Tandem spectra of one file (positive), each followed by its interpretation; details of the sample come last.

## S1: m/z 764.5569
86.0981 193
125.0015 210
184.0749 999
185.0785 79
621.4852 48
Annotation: Level 3: PC O-36:6 | C44H78NO7P | [M+H]+. Eluted at 5.2 min.
Annotated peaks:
86.0981 C5H12N+
184.0749 C5H15NO4P+

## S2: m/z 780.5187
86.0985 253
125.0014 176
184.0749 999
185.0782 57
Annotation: No annotation. Eluted at 4.3 min.

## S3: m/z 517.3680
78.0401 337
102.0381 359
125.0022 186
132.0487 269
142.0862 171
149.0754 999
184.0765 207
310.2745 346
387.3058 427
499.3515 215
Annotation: C27H53N2O5S+; most likely C27H52N2O5S as [M+H]+. No structure assigned. Estimated probability 0.95. Eluted at 3.8 min.
Annotated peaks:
102.0381 C4H8NS+
132.0487 C5H10NOS+
142.0862 C7H12NO2+
149.0754 C5H13N2OS+
184.0765 C12H10NO+
310.2745 C19H36NO2+
Structure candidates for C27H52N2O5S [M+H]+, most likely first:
CCCCCCCCCCCCCCCC(=O)SCCNC(=O)CCNC(=O)C(O)C(C)(C)CO (in silico) (10%)
not listed (90%)

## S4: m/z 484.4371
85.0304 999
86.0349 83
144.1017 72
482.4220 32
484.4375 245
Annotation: CAR 22:0, C29H57NO4, [M+H]+; acylcarnitine by its class-specific fragments. Eluted at 4.3 min.
Annotated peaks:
85.0304 C4H5O2+
484.4375 C29H58NO4+ (precursor)

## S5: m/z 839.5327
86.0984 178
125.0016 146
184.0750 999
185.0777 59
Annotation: No confident match or formula. Eluted at 4.2 min.

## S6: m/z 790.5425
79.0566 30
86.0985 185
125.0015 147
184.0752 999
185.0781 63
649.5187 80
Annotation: Composition C45H77NO8P+; not identified further. Class: Glycerophospholipids. Estimated probability 1.00. Eluted at 5.5 min.
Annotated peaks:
184.0752 C5H15NO4P+

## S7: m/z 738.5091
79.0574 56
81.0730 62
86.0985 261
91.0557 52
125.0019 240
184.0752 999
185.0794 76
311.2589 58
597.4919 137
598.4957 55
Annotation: Composition C41H73NO8P+; not identified further. Class: Glycerophospholipids. Estimated probability 0.98. Eluted at 5.3 min.
Annotated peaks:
91.0557 C7H7+
184.0752 C5H15NO4P+
311.2589 C19H35O3+
597.4919 C39H65O4+

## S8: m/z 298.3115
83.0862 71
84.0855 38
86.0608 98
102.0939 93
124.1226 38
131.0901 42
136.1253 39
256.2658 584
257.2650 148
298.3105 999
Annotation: C19H40NO+; most likely C19H39NO as [M+H]+. No structure assigned. Estimated probability 0.94. Eluted at 4.4 min.
Annotated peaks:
83.0862 C6H11+
86.0608 C4H8NO+
256.2658 C16H34NO+ loss of C3H6
298.3105 C19H40NO+ (precursor)
Structure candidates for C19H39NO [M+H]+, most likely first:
Hexadecanoic acid propylamide, CCCCCCCCCCCCCCCC(=O)NCCC (19%)
not listed (81%)

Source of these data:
Organism or sample type: Mus musculus
Acquired on: maXis
Material: heart tissue
Health: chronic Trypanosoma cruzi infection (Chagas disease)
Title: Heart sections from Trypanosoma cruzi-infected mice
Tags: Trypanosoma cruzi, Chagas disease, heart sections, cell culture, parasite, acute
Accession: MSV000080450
